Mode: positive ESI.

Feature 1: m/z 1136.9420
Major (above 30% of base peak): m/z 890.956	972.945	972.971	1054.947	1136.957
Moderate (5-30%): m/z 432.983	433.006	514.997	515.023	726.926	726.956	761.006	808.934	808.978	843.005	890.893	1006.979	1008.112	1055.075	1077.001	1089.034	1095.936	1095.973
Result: No annotation. RT 5.3 min.

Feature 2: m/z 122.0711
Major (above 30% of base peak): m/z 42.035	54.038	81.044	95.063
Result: The ion is C6H8N3+. (p = 1.00). RT 5.0 min.
Fragment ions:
- 42.035 C2H4N+ (C4H4N2 lost)
- 81.044 C4H5N2+ (C2H3N lost)

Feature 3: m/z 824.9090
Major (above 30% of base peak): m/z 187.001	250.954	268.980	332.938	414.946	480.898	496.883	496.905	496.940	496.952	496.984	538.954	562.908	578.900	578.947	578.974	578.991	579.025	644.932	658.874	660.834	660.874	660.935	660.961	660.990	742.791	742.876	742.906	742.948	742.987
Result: No annotation. RT 5.5 min.

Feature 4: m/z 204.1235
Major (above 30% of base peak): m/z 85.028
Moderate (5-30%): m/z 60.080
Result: Neutral formula C9H17NO4 ([M+H]+); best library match Acetylcarnitine, SMILES CC(=O)OC(CC(=O)[O-])C[N+](C)(C)C. Lipid shorthand: CAR 2:0. RT 5.0 min.
Fragment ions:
- 60.080 C3H10N+ protonated trimethylamine
- 85.028 C4H5O2+ acylcarnitine marker

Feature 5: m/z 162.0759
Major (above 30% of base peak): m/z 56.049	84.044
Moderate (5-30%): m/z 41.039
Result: The ion is C6H12NO4+. Likely class: Carboxylic acids and derivatives. (p = 1.00). RT 4.7 min.
Fragment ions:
- 41.039 C3H5+
- 56.049 C3H6N+
- 84.044 C4H6NO+ (C2H6O3 lost)

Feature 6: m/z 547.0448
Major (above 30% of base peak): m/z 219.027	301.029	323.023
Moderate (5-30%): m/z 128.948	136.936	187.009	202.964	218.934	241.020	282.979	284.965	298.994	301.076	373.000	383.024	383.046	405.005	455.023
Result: Unknown. RT 5.4 min.

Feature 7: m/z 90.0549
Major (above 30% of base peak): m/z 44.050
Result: The ion is C3H8NO2+. Likely class: Carboxylic acids and derivatives. Possibly formed in the source. (p = 1.00). RT 5.6 min.
Fragment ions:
- 44.050 C2H6N+ (CH2O2 lost)

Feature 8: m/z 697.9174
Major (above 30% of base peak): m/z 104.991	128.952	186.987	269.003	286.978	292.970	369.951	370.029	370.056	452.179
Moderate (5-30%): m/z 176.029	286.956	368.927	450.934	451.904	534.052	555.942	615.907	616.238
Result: No confident match or formula. RT 5.5 min.

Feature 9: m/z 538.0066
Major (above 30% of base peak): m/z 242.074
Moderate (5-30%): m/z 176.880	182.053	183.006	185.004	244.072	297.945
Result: Unassigned. RT 4.9 min.

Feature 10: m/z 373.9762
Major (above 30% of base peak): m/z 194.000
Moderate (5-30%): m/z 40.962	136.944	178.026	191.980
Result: No confident match or formula. RT 5.0 min.

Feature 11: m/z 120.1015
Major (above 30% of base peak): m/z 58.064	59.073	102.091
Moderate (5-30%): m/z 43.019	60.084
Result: The ion is C5H14NO2+. (p = 1.00). RT 4.7 min.
Structure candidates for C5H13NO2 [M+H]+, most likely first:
- 1-hydroxy-2-(trimethylazaniumyl)ethanolate, C[N+](C)(C)CC([O-])O 31%
- something else 69%
Fragment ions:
- 43.019 C2H3O+ (C3H11NO lost)
- 58.064 C3H8N+ (C2H6O2 lost)
- 102.091 C5H12NO+ (H2O lost)

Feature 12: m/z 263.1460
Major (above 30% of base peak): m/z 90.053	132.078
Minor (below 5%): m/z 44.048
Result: The ion is C8H19N6O4+. (p = 0.99). RT 5.6 min.
Fragment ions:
- 44.048 C2H6N+

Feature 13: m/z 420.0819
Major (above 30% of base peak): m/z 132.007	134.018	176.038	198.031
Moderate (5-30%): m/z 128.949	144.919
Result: No confident match or formula. RT 5.6 min.

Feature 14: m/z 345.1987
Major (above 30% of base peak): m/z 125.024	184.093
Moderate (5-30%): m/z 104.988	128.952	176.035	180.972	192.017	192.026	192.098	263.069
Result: The ion is C14H30N2NaO6+. This ion alone may not settle the call. (p = 0.98). RT 5.7 min.
Fragment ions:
- 125.024 C6H5O3+
- 184.093 C7H15NNaO3+

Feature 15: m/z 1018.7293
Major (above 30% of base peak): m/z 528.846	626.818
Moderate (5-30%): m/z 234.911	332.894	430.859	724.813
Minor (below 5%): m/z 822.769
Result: No confident match or formula. RT 4.8 min.

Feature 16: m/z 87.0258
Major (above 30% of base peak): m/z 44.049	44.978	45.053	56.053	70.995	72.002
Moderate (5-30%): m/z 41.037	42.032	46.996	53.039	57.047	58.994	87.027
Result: The ion is C4H7S+. Possibly formed in the source. (p = 0.90). RT 4.6 min.
Fragment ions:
- 41.037 C3H5+ (CH2S lost)
- 46.996 CH3S+ (C3H4 lost)
- 53.039 C4H5+ (H2S lost)
- 58.994 C2H3S+ (C2H4 lost)
- 70.995 C3H3S+ (CH4 lost)
- 87.027 precursor

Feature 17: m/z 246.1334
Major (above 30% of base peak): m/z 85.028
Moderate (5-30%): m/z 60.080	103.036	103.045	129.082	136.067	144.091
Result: Level 3: CAR 4:1;O | C11H19NO5 | [M+H]+. RT 4.6 min.
Fragment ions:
- 60.080 C3H10N+
- 85.028 C4H5O2+

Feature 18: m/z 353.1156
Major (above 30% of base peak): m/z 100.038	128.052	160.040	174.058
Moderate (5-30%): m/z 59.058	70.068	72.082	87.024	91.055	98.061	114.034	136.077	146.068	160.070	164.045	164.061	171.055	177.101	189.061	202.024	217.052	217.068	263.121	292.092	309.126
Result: Ion C16H21N2O5S+, likely [M+H]+ of C16H20N2O5S; structure open. Likely class: Carboxylic acids and derivatives. (p = 0.95). RT 4.9 min.
Structure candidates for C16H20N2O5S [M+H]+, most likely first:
- Benzylpenicilloic acid, CC1(C)SC(C(NC(=O)Cc2ccccc2)C(=O)O)NC1C(=O)O 52%
- CC1(C)C(C(=O)O)N2C(=O)C(NC(=O)Cc3ccccc3)C2[SH]1O 7%
- something else 41%
Fragment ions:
- 72.082 C4H10N+
- 91.055 C7H7+
- 98.061 C5H8NO+
- 100.038 C4H6NO2+
- 128.052 C6H10NS+
- 160.040 C9H6NO2+
- 171.055 C10H7N2O+
- 174.058 C7H12NO2S+
- 177.101 C10H13N2O+
- 217.052 C9H13O4S+
- 217.068 C13H13OS+
- 263.121 C14H19N2OS+ (C2H2O4 lost)
- 309.126 C15H21N2O3S+ (CO2 lost)

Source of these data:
Species: Homo sapiens
Instrument: ABI Sciex 6600 TripleTOF
Study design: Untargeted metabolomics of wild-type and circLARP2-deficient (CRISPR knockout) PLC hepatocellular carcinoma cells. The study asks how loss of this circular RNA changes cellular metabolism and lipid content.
Material: Cultured cells
Strain: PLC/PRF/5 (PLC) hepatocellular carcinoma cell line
Genotype: circLARP2 knockout
Sample: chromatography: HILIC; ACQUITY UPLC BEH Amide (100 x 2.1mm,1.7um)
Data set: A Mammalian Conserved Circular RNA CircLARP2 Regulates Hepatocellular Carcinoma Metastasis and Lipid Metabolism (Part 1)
